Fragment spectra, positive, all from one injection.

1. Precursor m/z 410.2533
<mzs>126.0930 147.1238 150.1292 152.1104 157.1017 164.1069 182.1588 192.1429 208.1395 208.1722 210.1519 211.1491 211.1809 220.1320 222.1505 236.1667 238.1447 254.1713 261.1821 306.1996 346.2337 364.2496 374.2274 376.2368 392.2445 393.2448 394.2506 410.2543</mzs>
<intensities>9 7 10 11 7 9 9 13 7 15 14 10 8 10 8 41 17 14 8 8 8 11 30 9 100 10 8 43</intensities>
<assignment>"C7H12NO+" "" "C10H16N+" "" "C12H13+" "C10H14NO+" "" "" "" "C13H22NO+" "" "C16H19+" "" "" "C13H20NO2+" "C14H22NO2+" "C13H20NO3+" "" "" "" "" "C21H34NO4+ loss of CH2O2" "" "" "C22H34NO5+ loss of H2O" "" "" "precursor"</assignment>
Result: Composition C22H36NO6+; not identified further. Confidence 0.98. tR 4.3 min.

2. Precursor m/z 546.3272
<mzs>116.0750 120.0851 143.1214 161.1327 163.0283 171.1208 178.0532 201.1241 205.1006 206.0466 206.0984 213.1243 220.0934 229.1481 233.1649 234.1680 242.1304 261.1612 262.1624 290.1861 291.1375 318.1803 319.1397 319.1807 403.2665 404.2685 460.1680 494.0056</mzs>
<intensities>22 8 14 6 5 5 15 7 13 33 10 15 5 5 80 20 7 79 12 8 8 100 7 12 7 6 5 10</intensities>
<assignment>"" "" "" "C12H17+" "" "" "" "C9H17N2O3+" "" "" "C15H12N+" "C10H17N2O3+" "C7H14N3O5+" "" "" "" "C14H16N3O+" "C15H21N2O2+" "" "" "" "" "C15H19N4O4+" "" "" "C21H34N5O3+" "" ""</assignment>
Result: Likely formula C28H43N5O6 ([M+H]+, ion C28H44N5O6+). Class: Polypeptides. Confidence 0.95. tR 3.8 min.

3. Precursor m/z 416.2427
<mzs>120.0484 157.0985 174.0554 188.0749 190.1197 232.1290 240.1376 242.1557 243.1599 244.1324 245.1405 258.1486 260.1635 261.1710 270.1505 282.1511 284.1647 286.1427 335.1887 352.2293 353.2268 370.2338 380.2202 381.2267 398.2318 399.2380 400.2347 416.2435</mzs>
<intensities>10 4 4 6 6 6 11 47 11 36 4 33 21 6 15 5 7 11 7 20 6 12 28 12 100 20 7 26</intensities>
<assignment>"" "" "C10H8NO2+" "" "" "" "C13H20O4+•" "C16H20NO+" "" "" "C12H21O5+" "C16H20NO2+" "" "C13H25O5+" "C17H20NO2+" "C18H20NO2+" "C18H22NO2+" "" "C19H27O5+ loss of C5H7N" "C23H30NO2+ loss of CH2O2 + H2O" "" "" "" "" "C24H32NO4+ loss of H2O" "" "" "precursor"</assignment>
Result: Composition C24H34NO5+; not identified further. Confidence 1.00. tR 4.9 min.

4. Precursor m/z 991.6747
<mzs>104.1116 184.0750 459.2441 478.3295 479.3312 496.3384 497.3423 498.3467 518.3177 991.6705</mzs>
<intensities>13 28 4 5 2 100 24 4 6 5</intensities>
<assignment>"" "C5H15NO4P+" "" "" "" "" "" "" "" "precursor"</assignment>
Result: Composition C48H101N2O14P2+; not identified further. Class: Glycerophospholipids. Confidence 0.98. tR 6.0 min.

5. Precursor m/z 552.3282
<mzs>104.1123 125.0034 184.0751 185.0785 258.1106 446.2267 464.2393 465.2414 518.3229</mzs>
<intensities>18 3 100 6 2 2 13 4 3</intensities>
<assignment>"" "" "C5H15NO4P+" "" "" "" "" "" ""</assignment>
Result: Likely formula C26H50NO9P ([M+H]+, ion C26H51NO9P+). Class: Glycerophospholipids. Confidence 0.98. tR 5.0 min.

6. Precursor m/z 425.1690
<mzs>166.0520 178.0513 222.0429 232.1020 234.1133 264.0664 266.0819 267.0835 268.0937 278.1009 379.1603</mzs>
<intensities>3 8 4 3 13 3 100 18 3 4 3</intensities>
<assignment>"" "C9H8NO3+" "" "" "C13H16NO3+" "" "C16H12NO3+" "" "" "" ""</assignment>
Result: Likely formula C23H24N2O6 ([M+H]+, ion C23H25N2O6+). Confidence 0.95. tR 4.0 min.

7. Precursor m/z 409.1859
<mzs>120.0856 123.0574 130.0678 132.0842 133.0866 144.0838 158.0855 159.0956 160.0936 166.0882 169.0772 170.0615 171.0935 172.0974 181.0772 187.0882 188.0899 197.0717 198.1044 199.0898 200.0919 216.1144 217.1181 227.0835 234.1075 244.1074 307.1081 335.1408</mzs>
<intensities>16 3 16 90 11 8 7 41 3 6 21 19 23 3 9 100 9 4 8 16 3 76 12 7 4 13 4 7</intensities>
<assignment>"" "" "" "" "" "" "" "" "" "C9H12NO2+" "C11H9N2+" "C11H8NO+" "C11H11N2+" "" "C12H9N2+" "C11H11N2O+" "" "C12H9N2O+" "C12H12N3+" "" "" "C12H14N3O+" "" "C13H11N2O2+" "" "" "C18H15N2O3+" "C20H19N2O3+ loss of C2H6N2O"</assignment>
Result: Composition C22H25N4O4+; not identified further. Class: Carboxylic acids and derivatives. Confidence 0.99. tR 3.4 min.

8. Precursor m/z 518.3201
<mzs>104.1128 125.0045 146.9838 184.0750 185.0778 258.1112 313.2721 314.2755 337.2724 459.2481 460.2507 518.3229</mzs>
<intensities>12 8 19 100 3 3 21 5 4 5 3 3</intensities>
<assignment>"" "" "" "" "" "" "" "" "" "C21H41NaO7P+ loss of C3H9N" "" "precursor"</assignment>
Result: Composition C24H50NNaO7P+; not identified further. Class: Glycerophospholipids. Confidence 1.00. tR 5.9 min.

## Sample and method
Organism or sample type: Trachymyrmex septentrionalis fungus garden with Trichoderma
MS platform: impact
Preparation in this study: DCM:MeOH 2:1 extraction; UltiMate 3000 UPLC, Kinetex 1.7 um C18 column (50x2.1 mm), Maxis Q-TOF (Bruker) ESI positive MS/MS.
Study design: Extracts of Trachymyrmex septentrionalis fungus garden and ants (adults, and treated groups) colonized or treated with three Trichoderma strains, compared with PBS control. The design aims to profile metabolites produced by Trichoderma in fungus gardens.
This injection: extract: dichloromethane-methanol 2:1; treatment: Trichoderma sp. JKS1884; material: fungus garden
Project: Trachymyrmex septentrionalis fungus garden colonized with Trichoderma sp JKS1879 JKS1921 and JKS1884
